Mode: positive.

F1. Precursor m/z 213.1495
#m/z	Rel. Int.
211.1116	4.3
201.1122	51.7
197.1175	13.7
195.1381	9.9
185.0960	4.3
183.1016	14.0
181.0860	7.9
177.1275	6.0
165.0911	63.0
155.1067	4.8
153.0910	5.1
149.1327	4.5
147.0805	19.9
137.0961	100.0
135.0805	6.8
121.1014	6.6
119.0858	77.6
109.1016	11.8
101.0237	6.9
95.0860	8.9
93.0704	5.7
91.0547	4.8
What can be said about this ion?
Composition C12H21O3+; not identified further. Estimated probability 0.99. Elutes at 411 s.
Peak assignments: m/z 91.0547 C7H7+; m/z 93.0704 C7H9+; m/z 95.0860 C7H11+; m/z 101.0237 C4H5O3+; m/z 109.1016 C8H13+; m/z 119.0858 C9H11+ loss of C3H10O3; m/z 121.1014 C9H13+ loss of C3H8O3; m/z 135.0805 C9H11O+ loss of C3H10O2; m/z 137.0961 C9H13O+ loss of C3H8O2; m/z 147.0805 C10H11O+ loss of C2H10O2; m/z 149.1327 C11H17+ loss of CH2O2 + H2O; m/z 153.0910 C9H13O2+ loss of C3H8O; m/z 155.1067 C9H15O2+ loss of C3H6O; m/z 165.0911 C10H13O2+ loss of C2H8O; m/z 177.1275 C12H17O+ loss of 2 H2O; m/z 183.1016 C10H15O3+ loss of C2H6; m/z 195.1381 C12H19O2+ loss of H2O; m/z 197.1175 C11H17O3+ loss of CH4

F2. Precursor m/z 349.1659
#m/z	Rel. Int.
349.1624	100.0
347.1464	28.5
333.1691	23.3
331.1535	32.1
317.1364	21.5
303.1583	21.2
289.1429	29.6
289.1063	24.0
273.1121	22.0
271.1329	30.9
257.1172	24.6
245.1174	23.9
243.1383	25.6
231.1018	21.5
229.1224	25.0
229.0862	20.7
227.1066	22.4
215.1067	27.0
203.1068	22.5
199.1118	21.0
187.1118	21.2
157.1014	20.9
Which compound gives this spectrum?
Not annotated. Elutes at 411 s.

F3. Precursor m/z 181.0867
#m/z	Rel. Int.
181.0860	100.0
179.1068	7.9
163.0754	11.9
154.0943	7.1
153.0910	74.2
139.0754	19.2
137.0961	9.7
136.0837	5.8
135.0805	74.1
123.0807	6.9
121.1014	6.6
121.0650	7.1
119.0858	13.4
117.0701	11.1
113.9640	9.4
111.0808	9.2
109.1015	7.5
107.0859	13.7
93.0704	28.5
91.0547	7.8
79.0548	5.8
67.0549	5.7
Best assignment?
Composition C10H13O3+; not identified further. Estimated probability 1.00. Elutes at 412 s.
Peak assignments: m/z 67.0549 C5H7+; m/z 79.0548 C6H7+; m/z 91.0547 C7H7+ loss of C3H6O3; m/z 93.0704 C7H9+ loss of C3H4O3; m/z 107.0859 C8H11+ loss of C2H2O3; m/z 109.1015 C8H13+ loss of C2O3; m/z 111.0808 C7H11O+ loss of C3H2O2; m/z 117.0701 C9H9+ loss of CH2O2 + H2O; m/z 119.0858 C9H11+ loss of CH2O3; m/z 121.0650 C8H9O+ loss of C2H4O2; m/z 123.0807 C8H11O+ loss of C2H2O2; m/z 135.0805 C9H11O+ loss of CH2O2; m/z 137.0961 C9H13O+ loss of CO2; m/z 139.0754 C8H11O2+ loss of C2H2O; m/z 153.0910 C9H13O2+ loss of CO; m/z 163.0754 C10H11O2+ loss of H2O; m/z 181.0860 C10H13O3+ precursor

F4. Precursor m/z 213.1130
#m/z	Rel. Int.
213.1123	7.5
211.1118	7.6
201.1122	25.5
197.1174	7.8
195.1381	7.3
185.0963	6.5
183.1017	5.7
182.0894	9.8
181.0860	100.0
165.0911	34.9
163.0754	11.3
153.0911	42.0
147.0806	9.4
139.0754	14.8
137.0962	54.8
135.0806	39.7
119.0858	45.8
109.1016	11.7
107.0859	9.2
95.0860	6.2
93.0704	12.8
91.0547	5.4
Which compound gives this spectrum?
Composition C11H17O4+; not identified further. Estimated probability 1.00. Elutes at 412 s.
Peak assignments: m/z 91.0547 C7H7+; m/z 93.0704 C7H9+; m/z 95.0860 C7H11+; m/z 107.0859 C8H11+; m/z 109.1016 C8H13+; m/z 119.0858 C9H11+ loss of C2H6O4; m/z 135.0806 C9H11O+ loss of C2H6O3; m/z 137.0962 C9H13O+ loss of C2H4O3; m/z 139.0754 C8H11O2+ loss of C3H6O2; m/z 147.0806 C10H11O+ loss of CH6O3; m/z 153.0911 C9H13O2+ loss of C2H4O2; m/z 163.0754 C10H11O2+ loss of CH6O2; m/z 165.0911 C10H13O2+ loss of CH4O2; m/z 181.0860 C10H13O3+ loss of CH4O; m/z 183.1017 C10H15O3+ loss of CH2O; m/z 213.1123 C11H17O4+ precursor

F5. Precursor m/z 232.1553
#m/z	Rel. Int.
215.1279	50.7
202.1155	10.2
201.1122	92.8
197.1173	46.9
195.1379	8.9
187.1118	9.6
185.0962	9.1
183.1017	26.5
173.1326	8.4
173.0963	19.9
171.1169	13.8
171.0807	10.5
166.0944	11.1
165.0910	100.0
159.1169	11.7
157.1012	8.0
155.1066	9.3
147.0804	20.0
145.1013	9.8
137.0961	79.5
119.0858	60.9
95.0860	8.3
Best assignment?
C11H22NO4+; most likely C11H18O4 as [M+NH4]+. No structure assigned. Estimated probability 0.95. Elutes at 413 s.
Peak assignments: m/z 95.0860 C7H11+; m/z 119.0858 C9H11+; m/z 137.0961 C9H13O+ loss of C2H9NO3; m/z 147.0804 C10H11O+ loss of CH11NO3; m/z 155.1066 C9H15O2+ loss of C2H7NO2; m/z 165.0910 C10H13O2+ loss of CH9NO2; m/z 183.1017 C10H15O3+ loss of CH7NO; m/z 197.1173 C11H17O3+ loss of H2O + NH3; m/z 201.1122 C10H17O4+ loss of CH5N; m/z 215.1279 C11H19O4+ loss of NH3

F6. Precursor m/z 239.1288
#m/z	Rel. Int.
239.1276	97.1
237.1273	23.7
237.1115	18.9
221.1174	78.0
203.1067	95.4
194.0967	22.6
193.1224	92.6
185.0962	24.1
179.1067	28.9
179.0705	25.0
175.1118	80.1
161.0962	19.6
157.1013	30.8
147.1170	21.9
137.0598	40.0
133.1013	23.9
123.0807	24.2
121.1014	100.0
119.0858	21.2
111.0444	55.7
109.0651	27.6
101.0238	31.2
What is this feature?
Composition C13H19O4+; not identified further. Estimated probability 1.00. Elutes at 413 s.
Peak assignments: m/z 101.0238 C4H5O3+; m/z 109.0651 C7H9O+; m/z 111.0444 C6H7O2+; m/z 119.0858 C9H11+; m/z 121.1014 C9H13+; m/z 123.0807 C8H11O+; m/z 133.1013 C10H13+; m/z 137.0598 C8H9O2+; m/z 147.1170 C11H15+ loss of C2H4O4; m/z 157.1013 C12H13+ loss of CH6O4; m/z 161.0962 C11H13O+ loss of C2H6O3; m/z 175.1118 C12H15O+ loss of CH2O2 + H2O; m/z 179.0705 C10H11O3+ loss of C3H8O; m/z 179.1067 C11H15O2+ loss of C2H4O2; m/z 185.0962 C13H13O+ loss of 3 H2O; m/z 193.1224 C12H17O2+ loss of CH2O2; m/z 203.1067 C13H15O2+ loss of 2 H2O; m/z 221.1174 C13H17O3+ loss of H2O; m/z 239.1276 C13H19O4+ precursor

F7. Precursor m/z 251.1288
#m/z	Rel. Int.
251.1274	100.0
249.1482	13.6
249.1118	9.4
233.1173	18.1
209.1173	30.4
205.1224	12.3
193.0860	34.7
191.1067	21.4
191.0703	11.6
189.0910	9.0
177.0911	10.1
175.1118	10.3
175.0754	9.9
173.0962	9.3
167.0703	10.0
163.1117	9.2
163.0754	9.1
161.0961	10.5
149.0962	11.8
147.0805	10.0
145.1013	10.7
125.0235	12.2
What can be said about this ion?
C14H19O4+; most likely C14H18O4 as [M+H]+. No structure assigned. Estimated probability 0.90. Elutes at 413 s.
Peak assignments: m/z 125.0235 C6H5O3+; m/z 145.1013 C11H13+; m/z 147.0805 C10H11O+; m/z 149.0962 C10H13O+; m/z 161.0961 C11H13O+ loss of C3H6O3; m/z 163.0754 C10H11O2+ loss of C4H8O2; m/z 163.1117 C11H15O+ loss of C3H4O3; m/z 167.0703 C9H11O3+ loss of C5H8O; m/z 173.0962 C12H13O+ loss of C2H6O3; m/z 175.0754 C11H11O2+ loss of C3H8O2; m/z 175.1118 C12H15O+ loss of C2H4O3; m/z 177.0911 C11H13O2+ loss of C3H6O2; m/z 189.0910 C12H13O2+ loss of C2H6O2; m/z 191.0703 C11H11O3+ loss of C3H8O; m/z 191.1067 C12H15O2+ loss of C2H4O2; m/z 193.0860 C11H13O3+ loss of C3H6O; m/z 205.1224 C13H17O2+ loss of CH2O2; m/z 209.1173 C12H17O3+ loss of C2H2O; m/z 233.1173 C14H17O3+ loss of H2O; m/z 251.1274 C14H19O4+ precursor

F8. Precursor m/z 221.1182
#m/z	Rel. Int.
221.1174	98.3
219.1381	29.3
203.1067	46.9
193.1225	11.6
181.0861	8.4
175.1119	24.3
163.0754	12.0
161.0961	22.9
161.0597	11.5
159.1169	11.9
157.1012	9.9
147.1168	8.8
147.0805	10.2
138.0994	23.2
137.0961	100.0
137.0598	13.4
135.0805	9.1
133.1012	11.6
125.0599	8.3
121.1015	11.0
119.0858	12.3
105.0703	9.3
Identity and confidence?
Composition C13H17O3+; not identified further. Estimated probability 1.00. May be an in-source fragment of F6. Elutes at 414 s.
Peak assignments: m/z 105.0703 C8H9+; m/z 119.0858 C9H11+; m/z 121.1015 C9H13+; m/z 125.0599 C7H9O2+ loss of C6H8O; m/z 133.1012 C10H13+ loss of C3H4O3; m/z 135.0805 C9H11O+ loss of C4H6O2; m/z 137.0598 C8H9O2+ loss of C5H8O; m/z 137.0961 C9H13O+ loss of C4H4O2; m/z 147.0805 C10H11O+ loss of C3H6O2; m/z 147.1168 C11H15+ loss of C2H2O3; m/z 157.1012 C12H13+ loss of CH2O2 + H2O; m/z 159.1169 C12H15+ loss of CH2O3; m/z 161.0597 C10H9O2+ loss of C3H8O; m/z 161.0961 C11H13O+ loss of C2H4O2; m/z 163.0754 C10H11O2+ loss of C3H6O; m/z 175.1119 C12H15O+ loss of CH2O2; m/z 181.0861 C10H13O3+ loss of C3H4; m/z 193.1225 C12H17O2+ loss of CO; m/z 203.1067 C13H15O2+ loss of H2O; m/z 221.1174 C13H17O3+ precursor

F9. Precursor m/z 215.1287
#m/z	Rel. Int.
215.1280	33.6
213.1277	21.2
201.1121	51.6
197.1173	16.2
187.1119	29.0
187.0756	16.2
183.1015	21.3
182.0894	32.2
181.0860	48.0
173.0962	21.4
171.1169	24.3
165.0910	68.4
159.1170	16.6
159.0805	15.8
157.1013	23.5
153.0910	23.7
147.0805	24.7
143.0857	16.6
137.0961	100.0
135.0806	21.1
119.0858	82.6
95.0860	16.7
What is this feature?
Composition C11H19O4+; not identified further. Estimated probability 0.99. Elutes at 414 s.
Peak assignments: m/z 95.0860 C7H11+; m/z 119.0858 C9H11+ loss of C2H8O4; m/z 135.0806 C9H11O+ loss of C2H8O3; m/z 137.0961 C9H13O+ loss of C2H6O3; m/z 143.0857 C11H11+ loss of H8O4; m/z 147.0805 C10H11O+ loss of CH8O3; m/z 153.0910 C9H13O2+ loss of C2H6O2; m/z 165.0910 C10H13O2+ loss of CH6O2; m/z 181.0860 C10H13O3+ loss of CH6O; m/z 183.1015 C10H15O3+ loss of CH4O; m/z 197.1173 C11H17O3+ loss of H2O; m/z 201.1121 C10H17O4+ loss of CH2; m/z 215.1280 C11H19O4+ precursor

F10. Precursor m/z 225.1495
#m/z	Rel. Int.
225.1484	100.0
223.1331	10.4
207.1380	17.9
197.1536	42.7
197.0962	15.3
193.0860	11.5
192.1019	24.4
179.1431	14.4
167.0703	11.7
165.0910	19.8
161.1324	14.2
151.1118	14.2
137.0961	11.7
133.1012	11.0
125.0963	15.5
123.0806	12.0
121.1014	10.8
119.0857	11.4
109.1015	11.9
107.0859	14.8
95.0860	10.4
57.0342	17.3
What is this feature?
C13H21O3+; most likely C13H20O3 as [M+H]+. No structure assigned. Estimated probability 0.94. Elutes at 415 s.
Peak assignments: m/z 57.0342 C3H5O+; m/z 95.0860 C7H11+; m/z 107.0859 C8H11+; m/z 109.1015 C8H13+; m/z 119.0857 C9H11+; m/z 121.1014 C9H13+; m/z 123.0806 C8H11O+; m/z 125.0963 C8H13O+; m/z 133.1012 C10H13+ loss of C3H8O3; m/z 137.0961 C9H13O+ loss of C4H8O2; m/z 151.1118 C10H15O+ loss of C3H6O2; m/z 161.1324 C12H17+ loss of CH2O2 + H2O; m/z 165.0910 C10H13O2+ loss of C3H8O; m/z 167.0703 C9H11O3+ loss of C4H10; m/z 179.1431 C12H19O+ loss of CH2O2; m/z 197.1536 C12H21O2+ loss of CO; m/z 207.1380 C13H19O2+ loss of H2O; m/z 225.1484 C13H21O3+ precursor

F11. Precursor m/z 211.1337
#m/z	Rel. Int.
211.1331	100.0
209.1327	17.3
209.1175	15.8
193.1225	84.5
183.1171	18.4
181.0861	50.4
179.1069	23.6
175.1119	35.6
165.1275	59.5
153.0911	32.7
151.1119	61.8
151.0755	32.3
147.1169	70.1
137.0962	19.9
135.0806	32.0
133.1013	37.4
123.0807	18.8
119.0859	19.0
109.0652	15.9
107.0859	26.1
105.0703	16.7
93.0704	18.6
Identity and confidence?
Composition C12H19O3+; not identified further. Estimated probability 1.00. Elutes at 416 s.
Peak assignments: m/z 93.0704 C7H9+; m/z 105.0703 C8H9+; m/z 107.0859 C8H11+; m/z 109.0652 C7H9O+; m/z 119.0859 C9H11+ loss of C3H8O3; m/z 123.0807 C8H11O+ loss of C4H8O2; m/z 133.1013 C10H13+ loss of C2H6O3; m/z 135.0806 C9H11O+ loss of C3H8O2; m/z 137.0962 C9H13O+ loss of C3H6O2; m/z 147.1169 C11H15+ loss of CH2O2 + H2O; m/z 151.0755 C9H11O2+ loss of C3H8O; m/z 151.1119 C10H15O+ loss of C2H4O2; m/z 153.0911 C9H13O2+ loss of C3H6O; m/z 165.1275 C11H17O+ loss of CH2O2; m/z 175.1119 C12H15O+ loss of 2 H2O; m/z 179.1069 C11H15O2+ loss of CH4O; m/z 181.0861 C10H13O3+ loss of C2H6; m/z 193.1225 C12H17O2+ loss of H2O; m/z 211.1331 C12H19O3+ precursor

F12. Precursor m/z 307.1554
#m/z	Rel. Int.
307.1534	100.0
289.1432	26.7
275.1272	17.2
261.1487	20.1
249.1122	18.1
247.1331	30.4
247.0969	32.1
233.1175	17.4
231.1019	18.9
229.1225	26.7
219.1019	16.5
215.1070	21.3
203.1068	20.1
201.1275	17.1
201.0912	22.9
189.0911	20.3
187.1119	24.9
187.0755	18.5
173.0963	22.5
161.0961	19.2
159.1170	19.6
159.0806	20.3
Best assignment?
Composition C17H23O5+; not identified further. Estimated probability 1.00. Elutes at 417 s.
Peak assignments: m/z 159.0806 C11H11O+; m/z 159.1170 C12H15+; m/z 161.0961 C11H13O+; m/z 173.0963 C12H13O+; m/z 187.0755 C12H11O2+; m/z 187.1119 C13H15O+; m/z 189.0911 C12H13O2+; m/z 201.0912 C13H13O2+; m/z 201.1275 C14H17O+; m/z 203.1068 C13H15O2+; m/z 215.1070 C14H15O2+ loss of C3H8O3; m/z 219.1019 C13H15O3+ loss of C4H8O2; m/z 229.1225 C15H17O2+ loss of C2H6O3; m/z 231.1019 C14H15O3+ loss of C3H8O2; m/z 233.1175 C14H17O3+ loss of C3H6O2; m/z 247.0969 C14H15O4+ loss of C3H8O; m/z 247.1331 C15H19O3+ loss of C2H4O2; m/z 249.1122 C14H17O4+ loss of C3H6O; m/z 261.1487 C16H21O3+ loss of CH2O2; m/z 289.1432 C17H21O4+ loss of H2O; m/z 307.1534 C17H23O5+ precursor

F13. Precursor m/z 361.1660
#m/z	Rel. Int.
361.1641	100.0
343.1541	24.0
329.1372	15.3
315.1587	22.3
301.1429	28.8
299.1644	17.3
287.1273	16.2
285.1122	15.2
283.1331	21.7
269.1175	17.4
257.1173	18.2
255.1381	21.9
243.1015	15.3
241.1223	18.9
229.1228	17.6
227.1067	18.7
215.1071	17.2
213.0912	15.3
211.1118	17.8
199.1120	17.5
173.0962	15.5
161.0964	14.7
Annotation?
Composition C20H25O6+; not identified further. Estimated probability 1.00. Elutes at 417 s.
Peak assignments: m/z 161.0964 C11H13O+; m/z 173.0962 C12H13O+; m/z 199.1120 C14H15O+; m/z 211.1118 C15H15O+; m/z 213.0912 C14H13O2+; m/z 215.1071 C14H15O2+; m/z 227.1067 C15H15O2+; m/z 229.1228 C15H17O2+; m/z 241.1223 C16H17O2+; m/z 243.1015 C15H15O3+; m/z 255.1381 C17H19O2+; m/z 257.1173 C16H17O3+; m/z 269.1175 C17H17O3+ loss of C3H8O3; m/z 283.1331 C18H19O3+ loss of C2H6O3; m/z 285.1122 C17H17O4+ loss of C3H8O2; m/z 287.1273 C17H19O4+ loss of C3H6O2; m/z 299.1644 C19H23O3+ loss of CH2O3; m/z 301.1429 C18H21O4+ loss of C2H4O2; m/z 315.1587 C19H23O4+ loss of CH2O2; m/z 343.1541 C20H23O5+ loss of H2O; m/z 361.1641 C20H25O6+ precursor

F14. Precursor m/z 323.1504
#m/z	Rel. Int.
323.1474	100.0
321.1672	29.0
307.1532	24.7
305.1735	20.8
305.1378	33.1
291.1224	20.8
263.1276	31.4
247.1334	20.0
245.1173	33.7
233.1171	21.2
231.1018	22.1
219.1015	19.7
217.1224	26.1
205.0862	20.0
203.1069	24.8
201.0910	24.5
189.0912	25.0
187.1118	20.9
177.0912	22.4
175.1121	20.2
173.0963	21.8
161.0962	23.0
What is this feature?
No annotation. Elutes at 418 s.

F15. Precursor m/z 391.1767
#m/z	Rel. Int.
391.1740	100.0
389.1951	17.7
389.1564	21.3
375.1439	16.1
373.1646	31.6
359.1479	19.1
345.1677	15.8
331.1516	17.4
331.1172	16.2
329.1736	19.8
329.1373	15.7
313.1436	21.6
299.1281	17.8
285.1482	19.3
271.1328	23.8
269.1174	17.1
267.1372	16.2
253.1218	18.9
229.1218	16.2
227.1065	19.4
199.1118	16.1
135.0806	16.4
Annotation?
C21H27O7+; most likely C21H26O7 as [M+H]+. No structure assigned. Estimated probability 0.90. Elutes at 418 s.
Peak assignments: m/z 135.0806 C9H11O+; m/z 199.1118 C14H15O+; m/z 227.1065 C15H15O2+; m/z 229.1218 C15H17O2+; m/z 269.1174 C17H17O3+; m/z 271.1328 C17H19O3+; m/z 285.1482 C18H21O3+; m/z 299.1281 C18H19O4+ loss of C3H8O3; m/z 313.1436 C19H21O4+ loss of C2H6O3; m/z 331.1172 C18H19O6+ loss of C3H8O; m/z 373.1646 C21H25O6+ loss of H2O; m/z 375.1439 C20H23O7+ loss of CH4; m/z 391.1740 C21H27O7+ precursor

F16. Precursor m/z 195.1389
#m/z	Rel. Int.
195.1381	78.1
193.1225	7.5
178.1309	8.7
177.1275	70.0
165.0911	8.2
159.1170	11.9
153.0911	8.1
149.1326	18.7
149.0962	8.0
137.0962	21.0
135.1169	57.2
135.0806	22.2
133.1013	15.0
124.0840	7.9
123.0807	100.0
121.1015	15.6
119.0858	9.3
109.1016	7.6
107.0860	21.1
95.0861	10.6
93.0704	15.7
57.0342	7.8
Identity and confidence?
Composition C12H19O2+; not identified further. Estimated probability 1.00. Elutes at 418 s.
Peak assignments: m/z 57.0342 C3H5O+; m/z 93.0704 C7H9+; m/z 95.0861 C7H11+; m/z 107.0860 C8H11+ loss of C4H8O2; m/z 109.1016 C8H13+ loss of C4H6O2; m/z 119.0858 C9H11+ loss of C3H8O2; m/z 121.1015 C9H13+ loss of C3H6O2; m/z 123.0807 C8H11O+ loss of C4H8O; m/z 133.1013 C10H13+ loss of C2H6O2; m/z 135.0806 C9H11O+ loss of C3H8O; m/z 135.1169 C10H15+ loss of C2H4O2; m/z 137.0962 C9H13O+ loss of C3H6O; m/z 149.0962 C10H13O+ loss of C2H6O; m/z 149.1326 C11H17+ loss of CH2O2; m/z 153.0911 C9H13O2+ loss of C3H6; m/z 159.1170 C12H15+ loss of 2 H2O; m/z 165.0911 C10H13O2+ loss of C2H6; m/z 177.1275 C12H17O+ loss of H2O; m/z 195.1381 C12H19O2+ precursor

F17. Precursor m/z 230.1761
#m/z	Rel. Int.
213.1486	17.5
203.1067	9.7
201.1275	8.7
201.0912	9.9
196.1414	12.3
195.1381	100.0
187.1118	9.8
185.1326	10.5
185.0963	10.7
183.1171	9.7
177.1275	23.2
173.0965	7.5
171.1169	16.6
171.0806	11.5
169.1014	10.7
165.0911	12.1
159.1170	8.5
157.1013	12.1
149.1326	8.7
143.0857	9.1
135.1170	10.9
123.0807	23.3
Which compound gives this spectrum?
C12H24NO3+; most likely C12H20O3 as [M+NH4]+. No structure assigned. Estimated probability 0.99. Elutes at 419 s.
Peak assignments: m/z 123.0807 C8H11O+; m/z 135.1170 C10H15+ loss of C2H9NO3; m/z 149.1326 C11H17+ loss of CH7NO3; m/z 159.1170 C12H15+ loss of H9NO3; m/z 177.1275 C12H17O+ loss of 2 H2O + NH3; m/z 195.1381 C12H19O2+ loss of H2O + NH3; m/z 213.1486 C12H21O3+ loss of NH3

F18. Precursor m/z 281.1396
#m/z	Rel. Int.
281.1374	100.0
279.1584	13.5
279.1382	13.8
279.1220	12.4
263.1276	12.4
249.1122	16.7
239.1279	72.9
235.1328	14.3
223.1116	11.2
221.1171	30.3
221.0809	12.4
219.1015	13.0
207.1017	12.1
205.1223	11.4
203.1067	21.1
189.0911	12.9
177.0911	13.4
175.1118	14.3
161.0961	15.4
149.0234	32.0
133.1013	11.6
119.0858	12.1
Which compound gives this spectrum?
Not annotated. Elutes at 420 s.

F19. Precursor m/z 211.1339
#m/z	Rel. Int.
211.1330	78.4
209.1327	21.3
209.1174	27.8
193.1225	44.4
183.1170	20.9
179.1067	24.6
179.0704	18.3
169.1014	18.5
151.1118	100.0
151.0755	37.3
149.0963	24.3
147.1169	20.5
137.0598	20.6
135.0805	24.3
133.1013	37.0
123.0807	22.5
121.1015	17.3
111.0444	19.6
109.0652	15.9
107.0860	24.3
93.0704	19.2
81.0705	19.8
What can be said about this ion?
Composition C12H19O3+; not identified further. Estimated probability 1.00. Elutes at 421 s.
Peak assignments: m/z 81.0705 C6H9+; m/z 93.0704 C7H9+; m/z 107.0860 C8H11+; m/z 109.0652 C7H9O+; m/z 111.0444 C6H7O2+; m/z 121.1015 C9H13+ loss of C3H6O3; m/z 123.0807 C8H11O+ loss of C4H8O2; m/z 133.1013 C10H13+ loss of C2H6O3; m/z 135.0805 C9H11O+ loss of C3H8O2; m/z 137.0598 C8H9O2+ loss of C4H10O; m/z 147.1169 C11H15+ loss of CH2O2 + H2O; m/z 149.0963 C10H13O+ loss of C2H6O2; m/z 151.0755 C9H11O2+ loss of C3H8O; m/z 151.1118 C10H15O+ loss of C2H4O2; m/z 179.1067 C11H15O2+ loss of CH4O; m/z 193.1225 C12H17O2+ loss of H2O; m/z 211.1330 C12H19O3+ precursor

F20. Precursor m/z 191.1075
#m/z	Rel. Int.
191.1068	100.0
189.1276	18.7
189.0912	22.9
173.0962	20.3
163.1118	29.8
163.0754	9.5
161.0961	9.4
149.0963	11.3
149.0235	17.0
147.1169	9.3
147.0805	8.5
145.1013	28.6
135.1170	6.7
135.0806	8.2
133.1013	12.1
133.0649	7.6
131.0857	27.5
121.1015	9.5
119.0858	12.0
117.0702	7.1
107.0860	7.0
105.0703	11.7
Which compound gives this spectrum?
Composition C12H15O2+; not identified further. Estimated probability 1.00. Elutes at 422 s.
Peak assignments: m/z 105.0703 C8H9+ loss of C4H6O2; m/z 107.0860 C8H11+ loss of C4H4O2; m/z 117.0702 C9H9+ loss of C3H6O2; m/z 119.0858 C9H11+ loss of C3H4O2; m/z 121.1015 C9H13+ loss of C3H2O2; m/z 131.0857 C10H11+ loss of C2H4O2; m/z 133.0649 C9H9O+ loss of C3H6O; m/z 133.1013 C10H13+ loss of C2H2O2; m/z 135.0806 C9H11O+ loss of C3H4O; m/z 135.1170 C10H15+ loss of C2O2; m/z 145.1013 C11H13+ loss of CH2O2; m/z 147.0805 C10H11O+ loss of C2H4O; m/z 147.1169 C11H15+ loss of CO2; m/z 149.0963 C10H13O+ loss of C2H2O; m/z 161.0961 C11H13O+ loss of CH2O; m/z 163.0754 C10H11O2+ loss of C2H4; m/z 163.1118 C11H15O+ loss of CO; m/z 173.0962 C12H13O+ loss of H2O; m/z 191.1068 C12H15O2+ precursor

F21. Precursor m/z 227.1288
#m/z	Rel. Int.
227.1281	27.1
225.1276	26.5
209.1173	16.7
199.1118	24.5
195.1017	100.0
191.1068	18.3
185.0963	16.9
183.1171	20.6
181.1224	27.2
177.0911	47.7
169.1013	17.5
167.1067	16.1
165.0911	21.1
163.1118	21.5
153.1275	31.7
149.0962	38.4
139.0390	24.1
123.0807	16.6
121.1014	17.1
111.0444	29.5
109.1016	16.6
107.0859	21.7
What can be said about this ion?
Composition C12H19O4+; not identified further. Possibly formed in the source. Estimated probability 1.00. Elutes at 422 s.
Peak assignments: m/z 107.0859 C8H11+; m/z 109.1016 C8H13+; m/z 111.0444 C6H7O2+; m/z 121.1014 C9H13+; m/z 123.0807 C8H11O+; m/z 139.0390 C7H7O3+ loss of C5H12O; m/z 149.0962 C10H13O+ loss of C2H6O3; m/z 153.1275 C10H17O+ loss of C2H2O3; m/z 163.1118 C11H15O+ loss of CH2O2 + H2O; m/z 165.0911 C10H13O2+ loss of C2H6O2; m/z 167.1067 C10H15O2+ loss of C2H4O2; m/z 177.0911 C11H13O2+ loss of CH6O2; m/z 181.1224 C11H17O2+ loss of CH2O2; m/z 191.1068 C12H15O2+ loss of 2 H2O; m/z 195.1017 C11H15O3+ loss of CH4O; m/z 209.1173 C12H17O3+ loss of H2O; m/z 227.1281 C12H19O4+ precursor

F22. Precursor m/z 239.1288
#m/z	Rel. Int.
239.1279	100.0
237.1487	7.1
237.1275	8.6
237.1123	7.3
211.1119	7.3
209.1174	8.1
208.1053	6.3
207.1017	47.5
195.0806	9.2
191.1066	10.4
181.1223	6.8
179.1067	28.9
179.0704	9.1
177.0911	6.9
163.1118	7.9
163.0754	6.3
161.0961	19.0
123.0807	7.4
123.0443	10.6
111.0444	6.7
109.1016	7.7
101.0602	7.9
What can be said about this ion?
Composition C13H19O4+; not identified further. Estimated probability 1.00. Elutes at 422 s.
Peak assignments: m/z 101.0602 C5H9O2+; m/z 109.1016 C8H13+; m/z 111.0444 C6H7O2+; m/z 123.0443 C7H7O2+; m/z 123.0807 C8H11O+; m/z 161.0961 C11H13O+ loss of C2H6O3; m/z 163.0754 C10H11O2+ loss of C3H8O2; m/z 163.1118 C11H15O+ loss of C2H4O3; m/z 177.0911 C11H13O2+ loss of C2H6O2; m/z 179.0704 C10H11O3+ loss of C3H8O; m/z 179.1067 C11H15O2+ loss of C2H4O2; m/z 181.1223 C11H17O2+ loss of C2H2O2; m/z 191.1066 C12H15O2+ loss of CH4O2; m/z 207.1017 C12H15O3+ loss of CH4O; m/z 209.1174 C12H17O3+ loss of CH2O; m/z 239.1279 C13H19O4+ precursor

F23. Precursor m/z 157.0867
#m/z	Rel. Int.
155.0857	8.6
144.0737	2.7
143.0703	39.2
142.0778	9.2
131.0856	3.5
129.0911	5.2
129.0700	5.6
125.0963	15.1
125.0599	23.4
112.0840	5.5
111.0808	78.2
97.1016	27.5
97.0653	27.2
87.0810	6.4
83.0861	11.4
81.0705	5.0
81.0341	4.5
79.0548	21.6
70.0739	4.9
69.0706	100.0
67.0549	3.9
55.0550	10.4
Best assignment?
Composition C8H13O3+; not identified further. Possibly formed in the source. Estimated probability 1.00. Elutes at 424 s.
Peak assignments: m/z 55.0550 C4H7+; m/z 69.0706 C5H9+ loss of C3H4O3; m/z 79.0548 C6H7+ loss of C2H6O3; m/z 81.0341 C5H5O+ loss of C3H8O2; m/z 81.0705 C6H9+ loss of C2H4O3; m/z 83.0861 C6H11+ loss of C2H2O3; m/z 87.0810 C5H11O+ loss of C3H2O2; m/z 97.0653 C6H9O+ loss of C2H4O2; m/z 111.0808 C7H11O+ loss of CH2O2; m/z 125.0599 C7H9O2+ loss of CH4O; m/z 129.0911 C7H13O2+ loss of CO; m/z 143.0703 C7H11O3+ loss of CH2

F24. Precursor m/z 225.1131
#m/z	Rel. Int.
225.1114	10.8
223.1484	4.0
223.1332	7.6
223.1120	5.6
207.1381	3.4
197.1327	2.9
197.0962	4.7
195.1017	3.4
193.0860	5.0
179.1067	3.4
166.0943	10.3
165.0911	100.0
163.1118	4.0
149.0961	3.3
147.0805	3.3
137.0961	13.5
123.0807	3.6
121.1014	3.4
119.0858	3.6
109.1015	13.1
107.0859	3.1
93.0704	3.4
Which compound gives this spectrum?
Composition C12H17O4+; not identified further. Estimated probability 1.00. Elutes at 424 s.
Peak assignments: m/z 109.1015 C8H13+; m/z 137.0961 C9H13O+ loss of C3H4O3; m/z 165.0911 C10H13O2+ loss of C2H4O2; m/z 193.0860 C11H13O3+ loss of CH4O; m/z 225.1114 C12H17O4+ precursor

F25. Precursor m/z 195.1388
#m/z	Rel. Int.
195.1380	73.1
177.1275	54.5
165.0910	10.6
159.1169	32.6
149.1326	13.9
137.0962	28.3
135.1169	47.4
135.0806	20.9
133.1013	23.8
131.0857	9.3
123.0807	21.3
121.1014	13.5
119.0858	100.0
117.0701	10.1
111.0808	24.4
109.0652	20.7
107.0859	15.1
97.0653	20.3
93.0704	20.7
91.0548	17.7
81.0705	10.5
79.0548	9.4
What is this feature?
Composition C12H19O2+; not identified further. Estimated probability 1.00. Elutes at 424 s.
Peak assignments: m/z 79.0548 C6H7+; m/z 81.0705 C6H9+; m/z 91.0548 C7H7+; m/z 93.0704 C7H9+; m/z 97.0653 C6H9O+ loss of C6H10O; m/z 107.0859 C8H11+ loss of C4H8O2; m/z 109.0652 C7H9O+ loss of C5H10O; m/z 111.0808 C7H11O+ loss of C5H8O; m/z 117.0701 C9H9+ loss of C3H10O2; m/z 119.0858 C9H11+ loss of C3H8O2; m/z 121.1014 C9H13+ loss of C3H6O2; m/z 123.0807 C8H11O+ loss of C4H8O; m/z 131.0857 C10H11+ loss of C2H8O2; m/z 133.1013 C10H13+ loss of C2H6O2; m/z 135.0806 C9H11O+ loss of C3H8O; m/z 135.1169 C10H15+ loss of C2H4O2; m/z 137.0962 C9H13O+ loss of C3H6O; m/z 149.1326 C11H17+ loss of CH2O2; m/z 159.1169 C12H15+ loss of 2 H2O; m/z 165.0910 C10H13O2+ loss of C2H6; m/z 177.1275 C12H17O+ loss of H2O; m/z 195.1380 C12H19O2+ precursor

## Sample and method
Listed for the study as a whole: Synechococcus, environmental samples
MS platform: Q Exactive HF-X
Preparation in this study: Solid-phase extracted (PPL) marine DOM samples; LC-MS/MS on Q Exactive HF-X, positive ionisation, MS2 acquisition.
Method: positive mode, MS2, Q Exactive HF-X
Dataset: DOM Interlab-LCMS 2021 - lab 18
MassIVE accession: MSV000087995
